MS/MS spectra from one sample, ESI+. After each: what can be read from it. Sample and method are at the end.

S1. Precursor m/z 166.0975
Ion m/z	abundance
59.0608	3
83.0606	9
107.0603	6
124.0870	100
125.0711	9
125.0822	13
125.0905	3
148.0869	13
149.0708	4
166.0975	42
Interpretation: Ion formula C8H12N3O+; adduct and structure open. Elutes at 1313 s.
Annotated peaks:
  83.0606 C4H7N2+ (C4H5NO lost)
  107.0603 C6H7N2+ (C2H5NO lost)
  124.0870 C6H10N3+ (C2H2O lost)
  125.0711 C6H9N2O+ (C2H3N lost)
  148.0869 C8H10N3+ (H2O lost)
  149.0708 C8H9N2O+ (NH3 lost)
  166.0975 C8H12N3O+ precursor

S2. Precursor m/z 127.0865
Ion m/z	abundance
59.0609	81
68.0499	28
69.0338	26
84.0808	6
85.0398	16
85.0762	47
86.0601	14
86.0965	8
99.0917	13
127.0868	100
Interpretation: Ion formula C6H11N2O+; adduct and structure open. Elutes at 1315 s.
Annotated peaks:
  59.0609 C2H7N2+ (C4H4O lost)
  68.0499 C4H6N+ (C2H5NO lost)
  69.0338 C4H5O+ (C2H6N2 lost)
  84.0808 C5H10N+ (HNCO lost)
  85.0398 C3H5N2O+ (C3H6 lost)
  85.0762 C4H9N2+ (C2H2O lost)
  86.0601 C4H8NO+ (C2H3N lost)
  99.0917 C5H11N2+ (CO lost)
  127.0868 C6H11N2O+ precursor

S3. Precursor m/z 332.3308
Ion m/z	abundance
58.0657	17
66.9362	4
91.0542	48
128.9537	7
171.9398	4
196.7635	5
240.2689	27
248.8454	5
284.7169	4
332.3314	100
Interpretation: Benzyl-dimethyl-tetradecylammonium, CCCCCCCCCCCCCC[N+](C)(C)Cc1ccccc1 or a close isomer (C23H42N, [M]+). Likely class: Benzene and substituted derivatives. Elutes at 1317 s.
Annotated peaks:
  58.0657 C3H8N+
  91.0542 C7H7+
  240.2689 C16H34N+ (C7H8 lost)
  332.3314 C23H42N+ precursor
Ranked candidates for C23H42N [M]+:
  Benzyl-dimethyl-tetradecylammonium, CCCCCCCCCCCCCC[N+](C)(C)Cc1ccccc1 0.93
  something else 0.07

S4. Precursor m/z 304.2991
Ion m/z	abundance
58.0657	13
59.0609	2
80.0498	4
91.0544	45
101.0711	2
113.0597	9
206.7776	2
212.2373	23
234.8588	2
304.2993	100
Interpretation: Benzododecinium, CCCCCCCCCCCC[N+](C)(C)Cc1ccccc1 or a close isomer (C21H38N, [M]+). Likely class: Benzene and substituted derivatives. Elutes at 1320 s.
Annotated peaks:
  58.0657 C3H8N+
  80.0498 C5H6N+
  91.0544 C7H7+
  212.2373 C14H30N+ (C7H8 lost)
  304.2993 C21H38N+ precursor
Ranked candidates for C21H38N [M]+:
  Benzododecinium, CCCCCCCCCCCC[N+](C)(C)Cc1ccccc1 0.99
  something else 0.01

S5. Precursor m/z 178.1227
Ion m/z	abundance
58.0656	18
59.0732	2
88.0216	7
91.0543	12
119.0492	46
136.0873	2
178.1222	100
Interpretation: Ion formula C11H16NO+; adduct and structure open. Likely class: Benzene and substituted derivatives. Elutes at 1322 s.
Annotated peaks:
  58.0656 C3H8N+
  91.0543 C7H7+ (C4H9NO lost)
  119.0492 C8H7O+ (C3H9N lost)
  178.1222 C11H16NO+ precursor
Ranked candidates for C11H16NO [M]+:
  (3-formylphenyl)methyl-trimethylazanium, C[N+](C)(C)Cc1cccc(C=O)c1 0.34
  (2-formylphenyl)methyl-trimethylazanium, C[N+](C)(C)Cc1ccccc1C=O 0.27
  trimethyl(phenacyl)azanium, C[N+](C)(C)CC(=O)c1ccccc1 0.16
  (4-formylphenyl)methyl-trimethylazanium, C[N+](C)(C)Cc1ccc(C=O)cc1 0.04
  something else 0.19

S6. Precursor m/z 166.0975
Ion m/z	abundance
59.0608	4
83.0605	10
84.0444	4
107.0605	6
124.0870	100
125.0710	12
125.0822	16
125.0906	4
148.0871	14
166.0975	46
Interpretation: Likely formula C8H11N3O ([M+H]+, ion C8H12N3O+). Elutes at 1323 s.
Annotated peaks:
  59.0608 C2H7N2+
  83.0605 C4H7N2+ (C4H5NO lost)
  84.0444 C4H6NO+ (C4H6N2 lost)
  107.0605 C6H7N2+ (C2H5NO lost)
  124.0870 C6H10N3+ (C2H2O lost)
  125.0710 C6H9N2O+ (C2H3N lost)
  148.0871 C8H10N3+ (H2O lost)
  166.0975 C8H12N3O+ precursor
Ranked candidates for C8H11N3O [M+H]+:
  N-(2,5-dimethylpyrimidin-4-yl)acetamide, CC(=O)Nc1nc(C)ncc1C (in silico) 0.09
  CC(=O)Nc1cnc(C)nc1C (in silico) 0.04
  CC(=O)Nc1nc(C)cnc1C (in silico) 0.04
  something else 0.83

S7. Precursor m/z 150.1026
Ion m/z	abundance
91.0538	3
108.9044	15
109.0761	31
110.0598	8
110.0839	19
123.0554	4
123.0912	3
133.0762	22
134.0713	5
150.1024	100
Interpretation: Ion formula C8H12N3+; adduct and structure open. Elutes at 1323 s.
Annotated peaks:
  91.0538 C7H7+ (CH5N3 lost)
  109.0761 C6H9N2+ (C2H3N lost)
  123.0912 C7H11N2+ (HCN lost)
  133.0762 C8H9N2+ (NH3 lost)
  134.0713 C7H8N3+ (CH4 lost)
  150.1024 C8H12N3+ precursor

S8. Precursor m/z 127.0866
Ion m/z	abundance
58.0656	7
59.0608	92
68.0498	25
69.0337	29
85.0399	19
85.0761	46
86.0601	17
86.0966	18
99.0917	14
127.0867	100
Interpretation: Ion formula C6H11N2O+; adduct and structure open. Elutes at 1325 s.
Annotated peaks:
  58.0656 C3H8N+ (C3H3NO lost)
  59.0608 C2H7N2+ (C4H4O lost)
  68.0498 C4H6N+ (C2H5NO lost)
  69.0337 C4H5O+ (C2H6N2 lost)
  85.0399 C3H5N2O+ (C3H6 lost)
  85.0761 C4H9N2+ (C2H2O lost)
  86.0601 C4H8NO+ (C2H3N lost)
  99.0917 C5H11N2+ (CO lost)
  127.0867 C6H11N2O+ precursor

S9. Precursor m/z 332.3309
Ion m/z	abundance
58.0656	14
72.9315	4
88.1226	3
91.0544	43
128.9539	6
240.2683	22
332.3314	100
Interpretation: Benzyl-dimethyl-tetradecylammonium, CCCCCCCCCCCCCC[N+](C)(C)Cc1ccccc1 or a close isomer (C23H42N, [M]+). Likely class: Benzene and substituted derivatives. Elutes at 1328 s.
Annotated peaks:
  58.0656 C3H8N+
  91.0544 C7H7+
  240.2683 C16H34N+ (C7H8 lost)
  332.3314 C23H42N+ precursor
Ranked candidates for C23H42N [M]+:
  Benzyl-dimethyl-tetradecylammonium, CCCCCCCCCCCCCC[N+](C)(C)Cc1ccccc1 0.95
  something else 0.05

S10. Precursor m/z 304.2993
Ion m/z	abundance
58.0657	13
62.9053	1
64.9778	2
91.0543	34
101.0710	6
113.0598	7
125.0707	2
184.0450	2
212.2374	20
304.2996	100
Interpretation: Benzododecinium, CCCCCCCCCCCC[N+](C)(C)Cc1ccccc1 or a close isomer (C21H38N, [M]+). Likely class: Benzene and substituted derivatives. Elutes at 1330 s.
Annotated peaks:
  58.0657 C3H8N+
  91.0543 C7H7+
  212.2374 C14H30N+ (C7H8 lost)
  304.2996 C21H38N+ precursor
Ranked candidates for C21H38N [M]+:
  Benzododecinium, CCCCCCCCCCCC[N+](C)(C)Cc1ccccc1 0.98
  something else 0.02

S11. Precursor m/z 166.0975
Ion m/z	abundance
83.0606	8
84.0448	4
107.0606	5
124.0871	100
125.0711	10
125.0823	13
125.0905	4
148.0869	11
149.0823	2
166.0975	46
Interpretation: Ion formula C8H12N3O+; adduct and structure open. Elutes at 1333 s.
Annotated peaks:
  83.0606 C4H7N2+ (C4H5NO lost)
  84.0448 C4H6NO+ (C4H6N2 lost)
  107.0606 C6H7N2+ (C2H5NO lost)
  124.0871 C6H10N3+ (C2H2O lost)
  125.0711 C6H9N2O+ (C2H3N lost)
  148.0869 C8H10N3+ (H2O lost)
  166.0975 C8H12N3O+ precursor

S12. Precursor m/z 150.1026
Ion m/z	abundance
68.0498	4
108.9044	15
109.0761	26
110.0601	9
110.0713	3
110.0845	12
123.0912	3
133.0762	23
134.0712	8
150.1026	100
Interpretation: Ion formula C8H12N3+; adduct and structure open. Elutes at 1334 s.
Annotated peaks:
  68.0498 C4H6N+ (C4H6N2 lost)
  109.0761 C6H9N2+ (C2H3N lost)
  110.0713 C5H8N3+ (C3H4 lost)
  123.0912 C7H11N2+ (HCN lost)
  133.0762 C8H9N2+ (NH3 lost)
  134.0712 C7H8N3+ (CH4 lost)
  150.1026 C8H12N3+ precursor

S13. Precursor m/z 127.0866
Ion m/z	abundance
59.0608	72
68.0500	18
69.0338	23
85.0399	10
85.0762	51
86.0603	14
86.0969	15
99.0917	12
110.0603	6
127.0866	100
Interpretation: Ion formula C6H11N2O+; adduct and structure open. Elutes at 1336 s.
Annotated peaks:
  59.0608 C2H7N2+ (C4H4O lost)
  68.0500 C4H6N+ (C2H5NO lost)
  69.0338 C4H5O+ (C2H6N2 lost)
  85.0399 C3H5N2O+ (C3H6 lost)
  85.0762 C4H9N2+ (C2H2O lost)
  86.0603 C4H8NO+ (C2H3N lost)
  99.0917 C5H11N2+ (CO lost)
  110.0603 C6H8NO+ (NH3 lost)
  127.0866 C6H11N2O+ precursor

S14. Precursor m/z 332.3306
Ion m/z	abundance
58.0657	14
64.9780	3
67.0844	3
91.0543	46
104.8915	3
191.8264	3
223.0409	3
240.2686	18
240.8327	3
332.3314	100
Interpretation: Benzyl-dimethyl-tetradecylammonium, CCCCCCCCCCCCCC[N+](C)(C)Cc1ccccc1 or a close isomer (C23H42N, [M]+). Likely class: Benzene and substituted derivatives. Elutes at 1338 s.
Annotated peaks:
  58.0657 C3H8N+
  91.0543 C7H7+
  240.2686 C16H34N+ (C7H8 lost)
  332.3314 C23H42N+ precursor
Ranked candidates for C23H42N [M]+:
  Benzyl-dimethyl-tetradecylammonium, CCCCCCCCCCCCCC[N+](C)(C)Cc1ccccc1 0.94
  something else 0.06

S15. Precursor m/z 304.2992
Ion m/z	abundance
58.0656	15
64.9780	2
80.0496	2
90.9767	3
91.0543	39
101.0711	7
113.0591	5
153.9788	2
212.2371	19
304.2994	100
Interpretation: Benzododecinium, CCCCCCCCCCCC[N+](C)(C)Cc1ccccc1 or a close isomer (C21H38N, [M]+). Likely class: Benzene and substituted derivatives. Elutes at 1341 s.
Annotated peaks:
  58.0656 C3H8N+
  80.0496 C5H6N+
  91.0543 C7H7+
  212.2371 C14H30N+ (C7H8 lost)
  304.2994 C21H38N+ precursor
Ranked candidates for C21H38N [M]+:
  Benzododecinium, CCCCCCCCCCCC[N+](C)(C)Cc1ccccc1 0.99
  something else 0.01

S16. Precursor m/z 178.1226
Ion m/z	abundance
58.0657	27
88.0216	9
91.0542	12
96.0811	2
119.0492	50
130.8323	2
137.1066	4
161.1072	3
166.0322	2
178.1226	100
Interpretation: Ion formula C11H16NO+; adduct and structure open. Elutes at 1344 s.
Annotated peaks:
  58.0657 C3H8N+
  91.0542 C7H7+ (C4H9NO lost)
  96.0811 C6H10N+ (C5H6O lost)
  119.0492 C8H7O+ (C3H9N lost)
  178.1226 C11H16NO+ precursor
Ranked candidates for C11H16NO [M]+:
  (3-formylphenyl)methyl-trimethylazanium, C[N+](C)(C)Cc1cccc(C=O)c1 0.34
  (2-formylphenyl)methyl-trimethylazanium, C[N+](C)(C)Cc1ccccc1C=O 0.27
  trimethyl(phenacyl)azanium, C[N+](C)(C)CC(=O)c1ccccc1 0.16
  (4-formylphenyl)methyl-trimethylazanium, C[N+](C)(C)Cc1ccc(C=O)cc1 0.04
  something else 0.19

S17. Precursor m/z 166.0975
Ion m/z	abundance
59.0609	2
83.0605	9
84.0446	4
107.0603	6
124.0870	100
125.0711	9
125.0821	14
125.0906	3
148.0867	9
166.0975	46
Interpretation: Likely formula C8H11N3O ([M+H]+, ion C8H12N3O+). Elutes at 1344 s.
Annotated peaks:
  83.0605 C4H7N2+ (C4H5NO lost)
  84.0446 C4H6NO+ (C4H6N2 lost)
  107.0603 C6H7N2+ (C2H5NO lost)
  124.0870 C6H10N3+ (C2H2O lost)
  125.0711 C6H9N2O+ (C2H3N lost)
  148.0867 C8H10N3+ (H2O lost)
  166.0975 C8H12N3O+ precursor
Ranked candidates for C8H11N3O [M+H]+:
  N-(2,5-dimethylpyrimidin-4-yl)acetamide, CC(=O)Nc1nc(C)ncc1C (in silico) 0.09
  CC(=O)Nc1cnc(C)nc1C (in silico) 0.04
  CC(=O)Nc1nc(C)cnc1C (in silico) 0.04
  something else 0.83

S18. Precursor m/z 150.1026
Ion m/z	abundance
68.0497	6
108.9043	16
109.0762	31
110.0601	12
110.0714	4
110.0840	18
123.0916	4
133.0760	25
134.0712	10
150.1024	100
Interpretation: Ion formula C8H12N3+; adduct and structure open. Elutes at 1345 s.
Annotated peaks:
  68.0497 C4H6N+ (C4H6N2 lost)
  109.0762 C6H9N2+ (C2H3N lost)
  110.0714 C5H8N3+ (C3H4 lost)
  123.0916 C7H11N2+ (HCN lost)
  133.0760 C8H9N2+ (NH3 lost)
  134.0712 C7H8N3+ (CH4 lost)
  150.1024 C8H12N3+ precursor

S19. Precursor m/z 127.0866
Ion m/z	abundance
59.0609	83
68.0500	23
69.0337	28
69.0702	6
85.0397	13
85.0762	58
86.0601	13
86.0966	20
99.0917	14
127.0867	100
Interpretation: Ion formula C6H11N2O+; adduct and structure open. Elutes at 1347 s.
Annotated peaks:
  59.0609 C2H7N2+ (C4H4O lost)
  68.0500 C4H6N+ (C2H5NO lost)
  69.0337 C4H5O+ (C2H6N2 lost)
  69.0702 C5H9+ (CH2N2O lost)
  85.0397 C3H5N2O+ (C3H6 lost)
  85.0762 C4H9N2+ (C2H2O lost)
  86.0601 C4H8NO+ (C2H3N lost)
  99.0917 C5H11N2+ (CO lost)
  127.0867 C6H11N2O+ precursor

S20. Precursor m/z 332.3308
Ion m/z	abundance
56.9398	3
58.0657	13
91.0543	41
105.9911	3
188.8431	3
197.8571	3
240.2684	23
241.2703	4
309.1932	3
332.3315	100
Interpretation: Benzyl-dimethyl-tetradecylammonium, CCCCCCCCCCCCCC[N+](C)(C)Cc1ccccc1 or a close isomer (C23H42N, [M]+). Likely class: Benzene and substituted derivatives. Elutes at 1349 s.
Annotated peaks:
  58.0657 C3H8N+
  91.0543 C7H7+
  240.2684 C16H34N+ (C7H8 lost)
  332.3315 C23H42N+ precursor
Ranked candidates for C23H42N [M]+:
  Benzyl-dimethyl-tetradecylammonium, CCCCCCCCCCCCCC[N+](C)(C)Cc1ccccc1 0.95
  something else 0.05

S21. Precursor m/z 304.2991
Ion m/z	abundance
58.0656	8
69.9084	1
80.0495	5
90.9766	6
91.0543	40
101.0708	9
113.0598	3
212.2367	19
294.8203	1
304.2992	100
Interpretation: Benzododecinium, CCCCCCCCCCCC[N+](C)(C)Cc1ccccc1 or a close isomer (C21H38N, [M]+). Likely class: Benzene and substituted derivatives. Elutes at 1351 s.
Annotated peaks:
  58.0656 C3H8N+
  80.0495 C5H6N+
  91.0543 C7H7+
  212.2367 C14H30N+ (C7H8 lost)
  304.2992 C21H38N+ precursor
Ranked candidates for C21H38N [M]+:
  Benzododecinium, CCCCCCCCCCCC[N+](C)(C)Cc1ccccc1 0.99
  something else 0.01

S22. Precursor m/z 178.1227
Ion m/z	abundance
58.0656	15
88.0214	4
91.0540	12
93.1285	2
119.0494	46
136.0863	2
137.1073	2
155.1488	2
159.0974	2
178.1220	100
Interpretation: Ion formula C11H16NO+; adduct and structure open. Elutes at 1354 s.
Annotated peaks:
  58.0656 C3H8N+
  91.0540 C7H7+ (C4H9NO lost)
  119.0494 C8H7O+ (C3H9N lost)
  178.1220 C11H16NO+ precursor
Ranked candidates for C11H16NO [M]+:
  (3-formylphenyl)methyl-trimethylazanium, C[N+](C)(C)Cc1cccc(C=O)c1 0.34
  (2-formylphenyl)methyl-trimethylazanium, C[N+](C)(C)Cc1ccccc1C=O 0.27
  trimethyl(phenacyl)azanium, C[N+](C)(C)CC(=O)c1ccccc1 0.16
  (4-formylphenyl)methyl-trimethylazanium, C[N+](C)(C)Cc1ccc(C=O)cc1 0.04
  something else 0.19

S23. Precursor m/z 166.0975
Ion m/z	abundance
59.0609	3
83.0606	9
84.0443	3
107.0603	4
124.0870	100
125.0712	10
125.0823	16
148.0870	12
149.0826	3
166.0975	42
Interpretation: Likely formula C8H11N3O ([M+H]+, ion C8H12N3O+). Elutes at 1354 s.
Annotated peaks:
  83.0606 C4H7N2+ (C4H5NO lost)
  107.0603 C6H7N2+ (C2H5NO lost)
  124.0870 C6H10N3+ (C2H2O lost)
  125.0712 C6H9N2O+ (C2H3N lost)
  148.0870 C8H10N3+ (H2O lost)
  166.0975 C8H12N3O+ precursor
Ranked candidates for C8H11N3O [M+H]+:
  N-(2,5-dimethylpyrimidin-4-yl)acetamide, CC(=O)Nc1nc(C)ncc1C (in silico) 0.09
  CC(=O)Nc1cnc(C)nc1C (in silico) 0.04
  CC(=O)Nc1nc(C)cnc1C (in silico) 0.04
  something else 0.83

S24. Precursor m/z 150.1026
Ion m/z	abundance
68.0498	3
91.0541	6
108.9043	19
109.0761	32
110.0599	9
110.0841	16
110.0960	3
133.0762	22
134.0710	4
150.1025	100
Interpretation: Ion formula C8H12N3+; adduct and structure open. Elutes at 1355 s.
Annotated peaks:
  68.0498 C4H6N+ (C4H6N2 lost)
  91.0541 C7H7+ (CH5N3 lost)
  109.0761 C6H9N2+ (C2H3N lost)
  110.0960 C7H12N+ (CN2 lost)
  133.0762 C8H9N2+ (NH3 lost)
  134.0710 C7H8N3+ (CH4 lost)
  150.1025 C8H12N3+ precursor

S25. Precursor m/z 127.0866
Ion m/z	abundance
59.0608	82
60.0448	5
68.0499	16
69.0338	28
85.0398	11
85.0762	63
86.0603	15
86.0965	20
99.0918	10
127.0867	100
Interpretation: Ion formula C6H11N2O+; adduct and structure open. Elutes at 1357 s.
Annotated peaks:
  59.0608 C2H7N2+ (C4H4O lost)
  60.0448 C2H6NO+ (C4H5N lost)
  68.0499 C4H6N+ (C2H5NO lost)
  69.0338 C4H5O+ (C2H6N2 lost)
  85.0398 C3H5N2O+ (C3H6 lost)
  85.0762 C4H9N2+ (C2H2O lost)
  86.0603 C4H8NO+ (C2H3N lost)
  99.0918 C5H11N2+ (CO lost)
  127.0867 C6H11N2O+ precursor

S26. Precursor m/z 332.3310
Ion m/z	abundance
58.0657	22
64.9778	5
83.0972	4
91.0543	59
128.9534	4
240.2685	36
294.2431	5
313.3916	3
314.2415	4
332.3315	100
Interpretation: Benzyl-dimethyl-tetradecylammonium, CCCCCCCCCCCCCC[N+](C)(C)Cc1ccccc1 or a close isomer (C23H42N, [M]+). Likely class: Benzene and substituted derivatives. Elutes at 1359 s.
Annotated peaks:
  58.0657 C3H8N+
  91.0543 C7H7+
  240.2685 C16H34N+ (C7H8 lost)
  332.3315 C23H42N+ precursor
Ranked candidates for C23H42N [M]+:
  Benzyl-dimethyl-tetradecylammonium, CCCCCCCCCCCCCC[N+](C)(C)Cc1ccccc1 0.94
  something else 0.06

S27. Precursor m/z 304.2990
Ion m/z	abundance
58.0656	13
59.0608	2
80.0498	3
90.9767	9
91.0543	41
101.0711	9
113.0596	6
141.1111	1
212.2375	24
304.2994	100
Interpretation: Benzododecinium, CCCCCCCCCCCC[N+](C)(C)Cc1ccccc1 or a close isomer (C21H38N, [M]+). Likely class: Benzene and substituted derivatives. Elutes at 1362 s.
Annotated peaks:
  58.0656 C3H8N+
  80.0498 C5H6N+
  91.0543 C7H7+
  212.2375 C14H30N+ (C7H8 lost)
  304.2994 C21H38N+ precursor
Ranked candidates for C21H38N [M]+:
  Benzododecinium, CCCCCCCCCCCC[N+](C)(C)Cc1ccccc1 0.99
  something else 0.01

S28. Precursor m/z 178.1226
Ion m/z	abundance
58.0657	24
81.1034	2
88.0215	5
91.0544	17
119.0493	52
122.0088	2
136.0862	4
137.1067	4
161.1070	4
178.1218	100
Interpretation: Ion formula C11H16NO+; adduct and structure open. Elutes at 1364 s.
Annotated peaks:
  58.0657 C3H8N+
  91.0544 C7H7+ (C4H9NO lost)
  119.0493 C8H7O+ (C3H9N lost)
  178.1218 C11H16NO+ precursor
Ranked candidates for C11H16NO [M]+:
  (3-formylphenyl)methyl-trimethylazanium, C[N+](C)(C)Cc1cccc(C=O)c1 0.34
  (2-formylphenyl)methyl-trimethylazanium, C[N+](C)(C)Cc1ccccc1C=O 0.27
  trimethyl(phenacyl)azanium, C[N+](C)(C)CC(=O)c1ccccc1 0.16
  (4-formylphenyl)methyl-trimethylazanium, C[N+](C)(C)Cc1ccc(C=O)cc1 0.04
  something else 0.19

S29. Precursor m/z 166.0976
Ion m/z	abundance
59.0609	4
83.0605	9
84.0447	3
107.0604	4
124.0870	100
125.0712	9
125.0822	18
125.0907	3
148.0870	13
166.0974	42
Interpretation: Likely formula C8H11N3O ([M+H]+, ion C8H12N3O+). Elutes at 1365 s.
Annotated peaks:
  83.0605 C4H7N2+ (C4H5NO lost)
  107.0604 C6H7N2+ (C2H5NO lost)
  124.0870 C6H10N3+ (C2H2O lost)
  125.0712 C6H9N2O+ (C2H3N lost)
  148.0870 C8H10N3+ (H2O lost)
  166.0974 C8H12N3O+ precursor
Ranked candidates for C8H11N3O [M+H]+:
  N-(2,5-dimethylpyrimidin-4-yl)acetamide, CC(=O)Nc1nc(C)ncc1C (in silico) 0.09
  CC(=O)Nc1cnc(C)nc1C (in silico) 0.04
  CC(=O)Nc1nc(C)cnc1C (in silico) 0.04
  something else 0.83

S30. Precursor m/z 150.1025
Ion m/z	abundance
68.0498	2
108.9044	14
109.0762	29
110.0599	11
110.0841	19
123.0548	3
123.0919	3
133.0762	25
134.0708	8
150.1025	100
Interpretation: Ion formula C8H12N3+; adduct and structure open. Elutes at 1365 s.
Annotated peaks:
  68.0498 C4H6N+ (C4H6N2 lost)
  109.0762 C6H9N2+ (C2H3N lost)
  123.0919 C7H11N2+ (HCN lost)
  133.0762 C8H9N2+ (NH3 lost)
  134.0708 C7H8N3+ (CH4 lost)
  150.1025 C8H12N3+ precursor

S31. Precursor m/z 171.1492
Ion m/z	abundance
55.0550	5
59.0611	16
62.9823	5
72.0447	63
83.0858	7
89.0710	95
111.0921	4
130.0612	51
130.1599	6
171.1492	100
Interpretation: Likely formula C9H18N2O ([M+H]+, ion C9H19N2O+). Elutes at 1366 s.
Annotated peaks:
  55.0550 C4H7+
  59.0611 C2H7N2+
  72.0447 C3H6NO+ (C6H13N lost)
  83.0858 C6H11+ (C3H8N2O lost)
  89.0710 C3H9N2O+ (C6H10 lost)
  111.0921 C6H11N2+ (C3H8O lost)
  171.1492 C9H19N2O+ precursor

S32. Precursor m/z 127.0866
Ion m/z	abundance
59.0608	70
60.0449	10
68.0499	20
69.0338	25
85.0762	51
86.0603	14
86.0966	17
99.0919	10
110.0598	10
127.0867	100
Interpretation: Ion formula C6H11N2O+; adduct and structure open. Elutes at 1368 s.
Annotated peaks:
  59.0608 C2H7N2+ (C4H4O lost)
  60.0449 C2H6NO+ (C4H5N lost)
  68.0499 C4H6N+ (C2H5NO lost)
  69.0338 C4H5O+ (C2H6N2 lost)
  85.0762 C4H9N2+ (C2H2O lost)
  86.0603 C4H8NO+ (C2H3N lost)
  99.0919 C5H11N2+ (CO lost)
  110.0598 C6H8NO+ (NH3 lost)
  127.0867 C6H11N2O+ precursor

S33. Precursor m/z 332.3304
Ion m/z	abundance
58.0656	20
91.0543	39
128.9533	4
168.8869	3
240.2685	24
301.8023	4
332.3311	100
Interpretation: Benzyl-dimethyl-tetradecylammonium, CCCCCCCCCCCCCC[N+](C)(C)Cc1ccccc1 or a close isomer (C23H42N, [M]+). Likely class: Benzene and substituted derivatives. Elutes at 1370 s.
Annotated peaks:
  58.0656 C3H8N+
  91.0543 C7H7+
  240.2685 C16H34N+ (C7H8 lost)
  332.3311 C23H42N+ precursor
Ranked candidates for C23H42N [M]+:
  Benzyl-dimethyl-tetradecylammonium, CCCCCCCCCCCCCC[N+](C)(C)Cc1ccccc1 0.95
  something else 0.05

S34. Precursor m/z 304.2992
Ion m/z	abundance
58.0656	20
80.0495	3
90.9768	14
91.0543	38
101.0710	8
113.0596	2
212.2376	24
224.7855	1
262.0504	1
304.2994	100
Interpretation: Benzododecinium, CCCCCCCCCCCC[N+](C)(C)Cc1ccccc1 or a close isomer (C21H38N, [M]+). Likely class: Benzene and substituted derivatives. Elutes at 1372 s.
Annotated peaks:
  58.0656 C3H8N+
  80.0495 C5H6N+
  91.0543 C7H7+
  212.2376 C14H30N+ (C7H8 lost)
  304.2994 C21H38N+ precursor
Ranked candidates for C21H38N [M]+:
  Benzododecinium, CCCCCCCCCCCC[N+](C)(C)Cc1ccccc1 0.99
  something else 0.01

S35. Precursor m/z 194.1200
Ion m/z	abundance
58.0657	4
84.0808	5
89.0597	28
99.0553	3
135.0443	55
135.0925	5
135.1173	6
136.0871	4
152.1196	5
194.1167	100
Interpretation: Ion formula C11H16NO2+; adduct and structure open. Elutes at 1373 s.
Annotated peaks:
  58.0657 C3H8N+
  84.0808 C5H10N+
  135.0443 C8H7O2+ (C3H9N lost)
  135.1173 C10H15+ (CHNO2 lost)
  194.1167 C11H16NO2+ precursor

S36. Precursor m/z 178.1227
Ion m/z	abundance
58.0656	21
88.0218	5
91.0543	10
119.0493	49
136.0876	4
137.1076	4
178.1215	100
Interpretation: Ion formula C11H16NO+; adduct and structure open. Likely class: Benzene and substituted derivatives. Elutes at 1375 s.
Annotated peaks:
  58.0656 C3H8N+
  91.0543 C7H7+ (C4H9NO lost)
  119.0493 C8H7O+ (C3H9N lost)
  178.1215 C11H16NO+ precursor
Ranked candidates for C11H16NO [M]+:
  (3-formylphenyl)methyl-trimethylazanium, C[N+](C)(C)Cc1cccc(C=O)c1 0.34
  (2-formylphenyl)methyl-trimethylazanium, C[N+](C)(C)Cc1ccccc1C=O 0.27
  trimethyl(phenacyl)azanium, C[N+](C)(C)CC(=O)c1ccccc1 0.16
  (4-formylphenyl)methyl-trimethylazanium, C[N+](C)(C)Cc1ccc(C=O)cc1 0.04
  something else 0.19

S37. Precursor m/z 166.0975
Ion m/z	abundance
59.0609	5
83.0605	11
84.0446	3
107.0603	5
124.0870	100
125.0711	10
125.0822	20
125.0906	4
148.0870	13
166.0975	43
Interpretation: Ion formula C8H12N3O+; adduct and structure open. Elutes at 1376 s.
Annotated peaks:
  59.0609 C2H7N2+
  83.0605 C4H7N2+ (C4H5NO lost)
  107.0603 C6H7N2+ (C2H5NO lost)
  124.0870 C6H10N3+ (C2H2O lost)
  125.0711 C6H9N2O+ (C2H3N lost)
  148.0870 C8H10N3+ (H2O lost)
  166.0975 C8H12N3O+ precursor

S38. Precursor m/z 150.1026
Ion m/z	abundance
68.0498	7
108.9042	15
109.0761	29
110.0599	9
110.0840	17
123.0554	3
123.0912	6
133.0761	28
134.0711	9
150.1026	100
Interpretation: Ion formula C8H12N3+; adduct and structure open. Elutes at 1376 s.
Annotated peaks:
  68.0498 C4H6N+ (C4H6N2 lost)
  109.0761 C6H9N2+ (C2H3N lost)
  123.0912 C7H11N2+ (HCN lost)
  133.0761 C8H9N2+ (NH3 lost)
  134.0711 C7H8N3+ (CH4 lost)
  150.1026 C8H12N3+ precursor

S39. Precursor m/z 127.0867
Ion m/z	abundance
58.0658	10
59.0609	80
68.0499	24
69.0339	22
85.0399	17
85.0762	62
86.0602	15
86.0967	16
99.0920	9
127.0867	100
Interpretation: Ion formula C6H11N2O+; adduct and structure open. Elutes at 1378 s.
Annotated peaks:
  58.0658 C3H8N+ (C3H3NO lost)
  59.0609 C2H7N2+ (C4H4O lost)
  68.0499 C4H6N+ (C2H5NO lost)
  69.0339 C4H5O+ (C2H6N2 lost)
  85.0399 C3H5N2O+ (C3H6 lost)
  85.0762 C4H9N2+ (C2H2O lost)
  86.0602 C4H8NO+ (C2H3N lost)
  99.0920 C5H11N2+ (CO lost)
  127.0867 C6H11N2O+ precursor

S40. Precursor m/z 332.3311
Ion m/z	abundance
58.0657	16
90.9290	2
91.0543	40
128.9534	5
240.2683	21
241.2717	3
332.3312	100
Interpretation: Benzyl-dimethyl-tetradecylammonium, CCCCCCCCCCCCCC[N+](C)(C)Cc1ccccc1 or a close isomer (C23H42N, [M]+). Likely class: Benzene and substituted derivatives. Elutes at 1381 s.
Annotated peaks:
  58.0657 C3H8N+
  91.0543 C7H7+
  240.2683 C16H34N+ (C7H8 lost)
  332.3312 C23H42N+ precursor
Ranked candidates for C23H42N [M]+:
  Benzyl-dimethyl-tetradecylammonium, CCCCCCCCCCCCCC[N+](C)(C)Cc1ccccc1 0.96
  something else 0.04

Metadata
MS platform: Q-Exactive plus
Run type: blank
Dataset: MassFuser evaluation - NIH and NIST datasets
